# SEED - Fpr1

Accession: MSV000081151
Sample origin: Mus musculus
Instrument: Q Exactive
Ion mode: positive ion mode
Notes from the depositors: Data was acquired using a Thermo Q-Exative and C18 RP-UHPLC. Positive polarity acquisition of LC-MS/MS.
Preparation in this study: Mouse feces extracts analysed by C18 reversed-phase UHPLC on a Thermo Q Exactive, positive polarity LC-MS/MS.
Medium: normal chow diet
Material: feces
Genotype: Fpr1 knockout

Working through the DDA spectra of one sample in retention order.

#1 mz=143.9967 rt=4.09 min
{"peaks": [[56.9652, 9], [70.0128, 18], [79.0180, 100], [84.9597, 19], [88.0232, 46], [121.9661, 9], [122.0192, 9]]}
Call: No confident match or formula.

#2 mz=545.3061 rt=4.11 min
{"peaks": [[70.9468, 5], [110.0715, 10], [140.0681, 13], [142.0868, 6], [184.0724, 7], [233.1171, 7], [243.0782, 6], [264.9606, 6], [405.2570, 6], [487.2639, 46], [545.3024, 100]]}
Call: Unassigned.

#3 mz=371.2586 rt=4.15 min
{"peaks": [[81.0701, 11, "C6H9+"], [93.0700, 9, "C7H9+"], [95.0853, 39, "C7H11+"], [107.0854, 12, "C8H11+"], [119.0853, 9, "C9H11+"], [121.1013, 9, "C9H13+"], [133.1012, 8, "C10H13+"], [145.1008, 8, "C11H13+"], [157.1013, 21, "C12H13+"], [197.1329, 10, "C15H17+"], [211.1481, 33, "C16H19+"], [252.1877, 24, "C19H24+•"], [253.1951, 18, "C19H25+"], [270.1977, 11, "C19H26O+•"], [335.2373, 44, "C24H31O+ (loss of 2 H2O)"], [339.1321, 29], [353.2476, 100, "C24H33O2+ (loss of H2O)"], [371.2605, 45, "C24H35O3+ (precursor)"]]}
Call: Composition C24H35O3+; not identified further. Class: Steroids and steroid derivatives. (p = 0.99)

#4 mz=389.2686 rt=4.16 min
{"peaks": [[81.0700, 20, "C6H9+"], [93.0699, 10, "C7H9+"], [95.0856, 38, "C7H11+"], [101.0598, 8, "C5H9O2+"], [107.0853, 9, "C8H11+"], [119.0852, 8, "C9H11+"], [121.1010, 9, "C9H13+"], [145.1010, 19, "C11H13+"], [147.1167, 10, "C11H15+"], [157.1008, 18, "C12H13+"], [159.1166, 9, "C12H15+"], [211.1481, 26, "C16H19+"], [252.1862, 8], [270.1970, 20, "C19H26O+•"], [335.2367, 31, "C24H31O+ (loss of 3 H2O)"], [353.2473, 100, "C24H33O2+ (loss of 2 H2O)"], [354.2514, 21], [371.2571, 76, "C24H35O3+ (loss of H2O)"]]}
Call: Composition C24H37O4+; not identified further. Class: Steroids and steroid derivatives. (p = 1.00)

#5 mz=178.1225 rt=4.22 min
{"peaks": [[58.0656, 19, "C3H8N+"], [88.0216, 6], [91.0543, 11, "C7H7+ (loss of C4H9NO)"], [119.0492, 54, "C8H7O+ (loss of C3H9N)"], [128.9504, 2], [131.9738, 2], [155.9746, 6], [178.1226, 100, "C11H16NO+ (precursor)"]]}
Call: Composition C11H16NO+; not identified further. (p = 1.00).
Possible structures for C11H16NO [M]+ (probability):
  (3-formylphenyl)methyl-trimethylazanium, C[N+](C)(C)Cc1cccc(C=O)c1, p=0.34
  (2-formylphenyl)methyl-trimethylazanium, C[N+](C)(C)Cc1ccccc1C=O, p=0.27
  trimethyl(phenacyl)azanium, C[N+](C)(C)CC(=O)c1ccccc1, p=0.16
  (4-formylphenyl)methyl-trimethylazanium, C[N+](C)(C)Cc1ccc(C=O)cc1, p=0.04
  none of these, p=0.19

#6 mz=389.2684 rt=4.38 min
{"peaks": [[81.0699, 12, "C6H9+"], [83.0858, 8, "C6H11+"], [93.0701, 11, "C7H9+"], [95.0857, 11, "C7H11+"], [107.0856, 11, "C8H11+"], [145.1017, 9, "C11H13+"], [147.1172, 9, "C11H15+"], [157.1013, 11, "C12H13+"], [159.1169, 20, "C12H15+"], [175.1124, 12, "C12H15O+"], [211.1492, 19, "C16H19+"], [225.1636, 10, "C17H21+"], [335.2368, 32, "C24H31O+ (loss of 3 H2O)"], [353.2476, 94, "C24H33O2+ (loss of 2 H2O)"], [354.2519, 21], [371.2582, 100, "C24H35O3+ (loss of H2O)"], [372.2603, 10], [389.2704, 29, "C24H37O4+ (precursor)"]]}
Call: Composition C24H37O4+; not identified further. Class: Steroids and steroid derivatives. (p = 1.00)

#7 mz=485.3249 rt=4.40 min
{"peaks": [[81.0699, 16, "C6H9+"], [95.0856, 30, "C7H11+"], [107.0855, 17, "C8H11+"], [109.1011, 19, "C8H13+"], [119.0855, 21, "C9H11+"], [121.1012, 18, "C9H13+"], [133.1009, 17, "C10H13+"], [147.1168, 23, "C11H15+"], [159.1171, 17, "C12H15+"], [161.1323, 21, "C12H17+"], [163.1479, 12, "C12H19+"], [173.1324, 22, "C13H17+"], [177.1640, 14, "C13H21+"], [187.1485, 12, "C14H19+"], [189.1637, 100, "C14H21+"], [201.1637, 16, "C15H21+"], [203.1793, 23, "C15H23+"], [219.1382, 12, "C14H19O2+"]]}
Call: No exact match. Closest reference: Asiatic Acid, CC1CCC2(C(=O)O)CCC3(C)C(=CCC4C5(C)CC(O)C(O)C(C)(CO)C5CCC43C)C2C1C ([M+H-H2O]+ 471.3469), shifted by +13.9793 (+O -H2). Ion formula C30H45O5+. The link is tentative.

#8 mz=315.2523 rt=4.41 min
{"peaks": [[67.0545, 33, "C5H7+"], [69.0701, 17, "C5H9+"], [81.0700, 51, "C6H9+"], [93.0697, 15, "C7H9+"], [95.0854, 62, "C7H11+"], [107.0856, 15, "C8H11+"], [109.1012, 41, "C8H13+"], [121.1012, 20, "C9H13+"], [123.1167, 18, "C9H15+"], [135.1167, 20, "C10H15+"], [147.1170, 12, "C11H15+"], [149.0597, 26], [161.1324, 13, "C12H17+"], [243.2110, 12, "C18H27+ (loss of H8O4)"], [261.2211, 31, "C18H29O+ (loss of 3 H2O)"], [269.1905, 16], [279.2312, 100, "C18H31O2+ (loss of 2 H2O)"], [297.2433, 11, "C18H33O3+ (loss of H2O)"]]}
Call: Likely formula C18H34O4 ([M+H]+, ion C18H35O4+). (p = 0.79).
Possible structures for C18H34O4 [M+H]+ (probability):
  18-hydroxy-(9,10)-epoxy-octadecanoate, O=C(O)CCCCCCCC1OC1CCCCCCCCO, p=0.10
  none of these, p=0.90

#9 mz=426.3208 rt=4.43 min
{"peaks": [[81.0698, 12, "C6H9+"], [93.0695, 9, "C7H9+"], [95.0855, 12, "C7H11+"], [105.0696, 8, "C8H9+"], [107.0854, 11, "C8H11+"], [119.0853, 10, "C9H11+"], [135.1169, 9, "C10H15+"], [147.1168, 9, "C11H15+"], [159.1169, 14, "C12H15+"], [161.1330, 10, "C12H17+"], [207.1388, 10], [232.9282, 9], [247.1695, 9], [261.1855, 8], [355.2628, 59, "C24H35O2+ (loss of H9NO3)"], [359.0755, 12], [373.2744, 100, "C24H37O3+ (loss of 2 H2O + NH3)"], [374.2763, 9]]}
Call: Tentative: cholic acid (C24H40O5, [M+NH4]+), CC(CCC(=O)O)C1CCC2C3C(O)CC4CC(O)CCC4(C)C3CC(O)C12C, or a close isomer.

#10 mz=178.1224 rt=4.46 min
{"peaks": [[58.0656, 21, "C3H8N+"], [88.0215, 5], [91.0542, 13, "C7H7+ (loss of C4H9NO)"], [119.0492, 53, "C8H7O+ (loss of C3H9N)"], [128.9509, 5], [146.9613, 4], [155.9749, 7], [178.1225, 100, "C11H16NO+ (precursor)"]]}
Call: Composition C11H16NO+; not identified further. (p = 1.00).
Possible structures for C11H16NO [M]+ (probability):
  (3-formylphenyl)methyl-trimethylazanium, C[N+](C)(C)Cc1cccc(C=O)c1, p=0.34
  (2-formylphenyl)methyl-trimethylazanium, C[N+](C)(C)Cc1ccccc1C=O, p=0.27
  trimethyl(phenacyl)azanium, C[N+](C)(C)CC(=O)c1ccccc1, p=0.16
  (4-formylphenyl)methyl-trimethylazanium, C[N+](C)(C)Cc1ccc(C=O)cc1, p=0.04
  none of these, p=0.19

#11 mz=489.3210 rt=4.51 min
{"peaks": [[95.0853, 32, "C7H11+"], [107.0853, 32], [119.0856, 49, "C9H11+"], [121.1011, 29, "C9H13+"], [131.0855, 30, "C10H11+"], [133.1010, 32, "C10H13+"], [145.1011, 56, "C11H13+"], [159.1167, 46, "C12H15+"], [161.1322, 39, "C12H17+"], [163.1480, 29, "C12H19+"], [173.1324, 100, "C13H17+"], [175.1481, 69, "C13H19+"], [187.1479, 84, "C14H19+"], [189.1633, 34, "C14H21+"], [191.1428, 77, "C13H19O+"], [233.1537, 36], [379.2999, 34], [453.3010, 35, "C29H41O4+ (loss of 2 H2O)"]]}
Call: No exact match. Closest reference: Arjungenin, CC1(C)CCC2(C(=O)O)CCC3(C)C(=CCC4C5(C)CC(O)C(O)C(C)(CO)C5CCC43C)C2C1O ([M+H-H2O]+ 487.3418), shifted by +1.9793 (+O -CH2). Ion formula C29H45O6+. The scaffold is a hypothesis.

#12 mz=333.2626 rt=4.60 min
{"peaks": [[67.0545, 42, "C5H7+"], [69.0701, 12, "C5H9+"], [81.0700, 60, "C6H9+"], [85.1012, 19, "C6H13+"], [93.0698, 11, "C7H9+"], [95.0855, 59, "C7H11+"], [107.0855, 12, "C8H11+"], [109.1012, 28, "C8H13+"], [113.0960, 25, "C7H13O+"], [121.1012, 16, "C9H13+"], [123.1167, 23, "C9H15+"], [133.1011, 14, "C10H13+"], [135.1167, 13, "C10H15+"], [137.1324, 18, "C10H17+"], [149.1325, 19, "C11H17+"], [243.2109, 11, "C18H27+ (loss of H10O5)"], [261.2211, 16, "C18H29O+ (loss of H8O4)"], [279.2314, 100, "C18H31O2+ (loss of 3 H2O)"]]}
Call: Likely formula C18H36O5 ([M+H]+, ion C18H37O5+). Class: Fatty Acyls. (p = 0.99).
Possible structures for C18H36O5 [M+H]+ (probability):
  CCCCCC(O)C(O)CC(O)CCCCCCCCC(=O)O (in silico), p=0.05
  9,10,13-trihydroxystearic acid, CCCCCC(O)CCC(O)C(O)CCCCCCCC(=O)O, p=0.04
  9,12,13-trihydroxyoctadecanoic acid, CCCCCC(O)C(O)CCC(O)CCCCCCCC(=O)O (in silico), p=0.03
  none of these, p=0.88

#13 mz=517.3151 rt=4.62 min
{"peaks": [[95.0854, 34, "C7H11+"], [107.0852, 40, "C8H11+"], [109.1013, 22, "C8H13+"], [119.0852, 33, "C9H11+"], [121.1011, 26, "C9H13+"], [135.1168, 28, "C10H15+"], [145.1011, 35, "C11H13+"], [147.1169, 21, "C11H15+"], [159.1171, 38, "C12H15+"], [161.1322, 22, "C12H17+"], [173.1325, 72, "C13H17+"], [175.1481, 100, "C13H19+"], [183.1170, 23], [185.1325, 29, "C14H17+"], [193.1588, 38, "C13H21O+"], [221.1539, 66, "C14H21O2+"], [435.2891, 24, "C29H39O3+ (loss of CH6O4)"], [453.3000, 30, "C29H41O4+ (loss of CH2O2 + H2O)"]]}
Call: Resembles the [M+H]+ spectrum of ilexgeninA (CC1CCC2(C(=O)O)CCC3(C)C(=CCC4C5(C)CCC(O)C(C)(C(=O)O)C5CCC43C)C2C1(C)O, m/z 503.3367); the precursor differs by +O -H2. Formula C30H44O7, [M+H]+. Suggests CH2 oxidized to a carbonyl. The link is tentative.

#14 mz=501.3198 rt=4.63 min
{"peaks": [[59.0496, 100, "C3H7O+"], [93.0699, 17, "C7H9+"], [95.0855, 25, "C7H11+"], [107.0853, 20, "C8H11+"], [117.0912, 31, "C6H13O2+"], [119.0855, 17, "C9H11+"], [121.1010, 21, "C9H13+"], [140.0683, 19], [159.1170, 30, "C12H15+"], [161.1319, 27, "C12H17+"], [171.1167, 20, "C13H15+"], [173.1320, 39, "C13H17+"], [175.1479, 19, "C13H19+"], [185.1325, 24, "C14H17+"], [187.1482, 17, "C14H19+"], [231.1380, 17, "C15H19O2+"], [391.3009, 16, "C28H39O+"], [501.3227, 31, "C30H45O6+ (precursor)"]]}
Call: Composition C30H45O6+; not identified further. (p = 1.00)

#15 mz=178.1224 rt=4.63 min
{"peaks": [[58.0656, 16, "C3H8N+"], [88.0215, 7], [91.0542, 11, "C7H7+ (loss of C4H9NO)"], [119.0491, 46, "C8H7O+ (loss of C3H9N)"], [128.9505, 4], [155.9746, 4], [178.1225, 100, "C11H16NO+ (precursor)"]]}
Call: Composition C11H16NO+; not identified further. Class: Benzene and substituted derivatives. (p = 1.00).
Possible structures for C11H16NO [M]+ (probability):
  (3-formylphenyl)methyl-trimethylazanium, C[N+](C)(C)Cc1cccc(C=O)c1, p=0.34
  (2-formylphenyl)methyl-trimethylazanium, C[N+](C)(C)Cc1ccccc1C=O, p=0.27
  trimethyl(phenacyl)azanium, C[N+](C)(C)CC(=O)c1ccccc1, p=0.16
  (4-formylphenyl)methyl-trimethylazanium, C[N+](C)(C)Cc1ccc(C=O)cc1, p=0.04
  none of these, p=0.19

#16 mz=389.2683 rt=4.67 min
{"peaks": [[67.0547, 10, "C5H7+"], [81.0701, 13, "C6H9+"], [93.0700, 11, "C7H9+"], [95.0856, 35, "C7H11+"], [133.1011, 11, "C10H13+"], [145.1013, 13, "C11H13+"], [157.1008, 13, "C12H13+"], [159.1172, 28, "C12H15+"], [183.1169, 13, "C14H15+"], [185.1325, 13, "C14H17+"], [197.1337, 12], [211.1477, 21, "C16H19+"], [243.1373, 10, "C16H19O2+"], [335.2375, 13, "C24H31O+ (loss of 3 H2O)"], [353.2478, 100, "C24H33O2+ (loss of 2 H2O)"], [354.2514, 12], [371.2587, 61, "C24H35O3+ (loss of H2O)"], [389.2704, 58, "C24H37O4+ (precursor)"]]}
Call: Composition C24H37O4+; not identified further. Class: Steroids and steroid derivatives. (p = 1.00)

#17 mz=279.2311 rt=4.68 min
{"peaks": [[57.0705, 9, "C4H9+"], [67.0545, 73, "C5H7+"], [69.0703, 11, "C5H9+"], [71.0860, 9, "C5H11+"], [80.9480, 80], [81.0700, 100, "C6H9+"], [91.0542, 12, "C7H7+"], [93.0698, 18, "C7H9+"], [95.0854, 71, "C7H11+"], [107.0850, 9, "C8H11+"], [109.1013, 17, "C8H13+"], [121.1002, 13, "C9H13+"], [123.1160, 12, "C9H15+"], [131.0854, 11, "C10H11+"], [149.0235, 49], [234.2218, 14], [261.2201, 15, "C18H29O+ (loss of H2O)"], [279.2285, 49, "C18H31O2+ (precursor)"]]}
Call: Composition C18H31O2+; not identified further. (p = 0.99)

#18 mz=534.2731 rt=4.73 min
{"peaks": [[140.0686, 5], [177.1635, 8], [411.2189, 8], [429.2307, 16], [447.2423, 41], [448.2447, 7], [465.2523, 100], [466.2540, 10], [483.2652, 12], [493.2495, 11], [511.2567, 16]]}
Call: Unassigned.

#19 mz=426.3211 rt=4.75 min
{"peaks": [[95.0856, 6, "C7H11+"], [105.0700, 6, "C8H9+"], [107.0855, 9, "C8H11+"], [109.1013, 5, "C8H13+"], [119.0855, 5, "C9H11+"], [133.1014, 6, "C10H13+"], [145.1011, 7, "C11H13+"], [147.1169, 7, "C11H15+"], [149.1324, 7], [159.1167, 7, "C12H15+"], [161.1328, 6, "C12H17+"], [213.1645, 7, "C16H21+"], [227.1806, 5, "C17H23+"], [337.2513, 6, "C24H33O+ (loss of H11NO4)"], [355.2632, 100, "C24H35O2+ (loss of H9NO3)"], [356.2664, 13], [373.2739, 36, "C24H37O3+ (loss of 2 H2O + NH3)"], [374.2754, 6]]}
Call: C24H40O5, seen as [M+NH4]+. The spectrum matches cholic acid, CC(CCC(=O)O)C1CCC2C3C(O)CC4CC(O)CCC4(C)C3CC(O)C12C (MSI level 2).

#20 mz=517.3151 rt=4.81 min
{"peaks": [[95.0854, 44, "C7H11+"], [105.0698, 22, "C8H9+"], [119.0856, 26, "C9H11+"], [121.1012, 31, "C9H13+"], [133.1012, 29, "C10H13+"], [135.1167, 20, "C10H15+"], [145.1010, 21, "C11H13+"], [147.1168, 26, "C11H15+"], [159.1169, 48, "C12H15+"], [161.1323, 59, "C12H17+"], [173.1324, 100, "C13H17+"], [175.1481, 33, "C13H19+"], [187.1480, 39, "C14H19+"], [189.1635, 21, "C14H21+"], [219.1380, 52, "C14H19O2+"], [233.1538, 27, "C15H21O2+"], [235.1696, 27], [453.2998, 45, "C29H41O4+ (loss of CH2O2 + H2O)"]]}
Call: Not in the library, but it fragments like ilexgeninA (CC1CCC2(C(=O)O)CCC3(C)C(=CCC4C5(C)CCC(O)C(C)(C(=O)O)C5CCC43C)C2C1(C)O) offset by +13.9793 = +O -H2. Formula C30H44O7, [M+H]+. Suggests CH2 oxidized to a carbonyl. The link is tentative.

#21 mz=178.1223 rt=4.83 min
{"peaks": [[58.0656, 19, "C3H8N+"], [88.0216, 5], [91.0541, 13, "C7H7+ (loss of C4H9NO)"], [119.0491, 48, "C8H7O+ (loss of C3H9N)"], [120.0523, 3], [155.9751, 8], [178.1225, 100, "C11H16NO+ (precursor)"]]}
Call: Composition C11H16NO+; not identified further. (p = 1.00).
Possible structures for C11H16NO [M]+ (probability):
  (3-formylphenyl)methyl-trimethylazanium, C[N+](C)(C)Cc1cccc(C=O)c1, p=0.34
  (2-formylphenyl)methyl-trimethylazanium, C[N+](C)(C)Cc1ccccc1C=O, p=0.27
  trimethyl(phenacyl)azanium, C[N+](C)(C)CC(=O)c1ccccc1, p=0.16
  (4-formylphenyl)methyl-trimethylazanium, C[N+](C)(C)Cc1ccc(C=O)cc1, p=0.04
  none of these, p=0.19

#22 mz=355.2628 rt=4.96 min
{"peaks": [[81.0700, 8, "C6H9+"], [93.0698, 6, "C7H9+"], [95.0855, 9, "C7H11+"], [105.0700, 7, "C8H9+"], [107.0854, 12, "C8H11+"], [119.0856, 8, "C9H11+"], [131.0855, 6, "C10H11+"], [133.1011, 10, "C10H13+"], [145.1013, 11, "C11H13+"], [147.1165, 10, "C11H15+"], [159.1168, 14, "C12H15+"], [161.1327, 7, "C12H17+"], [185.1328, 6, "C14H17+"], [199.1482, 10, "C15H19+"], [213.1633, 15, "C16H21+"], [245.1532, 6, "C16H21O2+"], [261.1844, 6, "C17H25O2+ (loss of C7H10)"], [355.2634, 100, "C24H35O2+ (precursor)"]]}
Call: Composition C24H35O2+; not identified further. Class: Steroids and steroid derivatives. (p = 1.00)

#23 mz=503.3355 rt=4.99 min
{"peaks": [[95.0854, 84, "C7H11+"], [107.0854, 50, "C8H11+"], [109.1012, 52, "C8H13+"], [119.0856, 100, "C9H11+"], [121.1009, 45, "C9H13+"], [133.1010, 41, "C10H13+"], [145.1018, 53, "C11H13+"], [147.1169, 70, "C11H15+"], [159.1167, 73, "C12H15+"], [161.1325, 93, "C12H17+"], [173.1328, 63, "C13H17+"], [175.1484, 81, "C13H19+"], [187.1479, 96, "C14H19+"], [189.1641, 75, "C14H21+"], [201.1633, 64, "C15H21+"], [203.1793, 55, "C15H23+"], [421.3100, 45, "C29H41O2+ (loss of CH6O4)"], [439.3224, 58, "C29H43O3+ (loss of CH2O2 + H2O)"]]}
Call: Likely formula C30H46O6 ([M+H]+, ion C30H47O6+). Class: Prenol lipids. (p = 0.94)

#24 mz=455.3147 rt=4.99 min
{"peaks": [[81.0700, 40, "C6H9+"], [95.0854, 99, "C7H11+"], [107.0854, 60, "C8H11+"], [109.1012, 40, "C8H13+"], [119.0854, 50, "C9H11+"], [121.1011, 48, "C9H13+"], [133.1011, 46, "C10H13+"], [135.1164, 42, "C10H15+"], [147.1168, 44, "C11H15+"], [159.1171, 84, "C12H15+"], [161.1324, 55, "C12H17+"], [163.1479, 46, "C12H19+"], [173.1322, 62, "C13H17+"], [175.1479, 62, "C13H19+"], [185.1325, 51, "C14H17+"], [187.1482, 70, "C14H19+"], [189.1640, 70, "C14H21+"], [455.3144, 100, "C29H43O4+ (precursor)"]]}
Call: Composition C29H43O4+; not identified further. (p = 1.00)

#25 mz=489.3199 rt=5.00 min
{"peaks": [[95.0854, 52, "C7H11+"], [105.0699, 29, "C8H9+"], [107.0855, 33, "C8H11+"], [119.0853, 34, "C9H11+"], [133.1009, 29, "C10H13+"], [135.1163, 29, "C10H15+"], [145.1019, 31, "C11H13+"], [147.1169, 31, "C11H15+"], [149.1327, 36, "C11H17+"], [159.1169, 45, "C12H15+"], [161.1326, 60, "C12H17+"], [163.1482, 36, "C12H19+"], [173.1324, 81, "C13H17+"], [175.1481, 69, "C13H19+"], [187.1482, 61, "C14H19+"], [191.1428, 100, "C13H19O+"], [193.1582, 33, "C13H21O+"], [407.2935, 43, "C28H39O2+ (loss of CH6O4)"]]}
Call: Likely formula C29H44O6 ([M+H]+, ion C29H45O6+). (p = 0.92).
Possible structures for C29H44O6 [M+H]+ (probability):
  CC1(C)CCC2(C(=O)O)CCC3=C(CCC4C3(C)CCC3C4(C)CC(O)C(O)C3(C)C(=O)O)C2C1, p=0.16
  none of these, p=0.84

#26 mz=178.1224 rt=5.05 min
{"peaks": [[58.0655, 20, "C3H8N+"], [88.0218, 7], [91.0542, 13, "C7H7+ (loss of C4H9NO)"], [119.0491, 49, "C8H7O+ (loss of C3H9N)"], [155.9749, 8], [178.1225, 100, "C11H16NO+ (precursor)"]]}
Call: Composition C11H16NO+; not identified further. (p = 1.00).
Possible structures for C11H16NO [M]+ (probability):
  (3-formylphenyl)methyl-trimethylazanium, C[N+](C)(C)Cc1cccc(C=O)c1, p=0.34
  (2-formylphenyl)methyl-trimethylazanium, C[N+](C)(C)Cc1ccccc1C=O, p=0.27
  trimethyl(phenacyl)azanium, C[N+](C)(C)CC(=O)c1ccccc1, p=0.16
  (4-formylphenyl)methyl-trimethylazanium, C[N+](C)(C)Cc1ccc(C=O)cc1, p=0.04
  none of these, p=0.19

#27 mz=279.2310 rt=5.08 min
{"peaks": [[67.0545, 55, "C5H7+"], [69.0701, 19, "C5H9+"], [79.0542, 13, "C6H7+"], [80.9480, 21], [81.0700, 87, "C6H9+"], [83.0855, 13, "C6H11+"], [93.0696, 21, "C7H9+"], [95.0854, 91, "C7H11+"], [107.0851, 21, "C8H11+"], [109.1011, 49, "C8H13+"], [121.1010, 26, "C9H13+"], [123.1168, 24, "C9H15+"], [135.1164, 25, "C10H15+"], [147.1167, 14, "C11H15+"], [149.0238, 23], [243.2110, 16, "C18H27+ (loss of 2 H2O)"], [261.2211, 39, "C18H29O+ (loss of H2O)"], [279.2309, 100, "C18H31O2+ (precursor)"]]}
Call: Composition C18H31O2+; not identified further. Class: Fatty Acyls. (p = 1.00)

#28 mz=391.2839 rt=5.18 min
{"peaks": [[95.0855, 16, "C7H11+"], [107.0854, 19, "C8H11+"], [119.0853, 14, "C9H11+"], [121.1011, 23, "C9H13+"], [133.1011, 13, "C10H13+"], [145.1013, 11, "C11H13+"], [147.1167, 18, "C11H15+"], [149.0233, 30], [161.1325, 13, "C12H17+"], [199.1481, 11, "C15H19+"], [201.1637, 12, "C15H21+"], [215.1794, 67, "C16H23+"], [309.2570, 29, "C23H33+ (loss of CH6O4)"], [327.2677, 100, "C23H35O+ (loss of CH2O2 + H2O)"], [328.2711, 13], [337.2522, 19, "C24H33O+ (loss of 3 H2O)"], [355.2630, 52, "C24H35O2+ (loss of 2 H2O)"], [373.2740, 39, "C24H37O3+ (loss of H2O)"]]}
Call: [M+H]+ of 12-Ketolithocholic acid (C24H38O4); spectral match. CC(CCC(=O)O)C1CCC2C3CCC4CC(O)CCC4(C)C3CC(=O)C12C. Class: Lipids and lipid-like molecules / Steroids and steroid derivatives.

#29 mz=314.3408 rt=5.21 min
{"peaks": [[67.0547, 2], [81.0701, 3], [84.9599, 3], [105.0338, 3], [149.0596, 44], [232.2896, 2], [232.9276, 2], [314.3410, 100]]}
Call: Unknown.
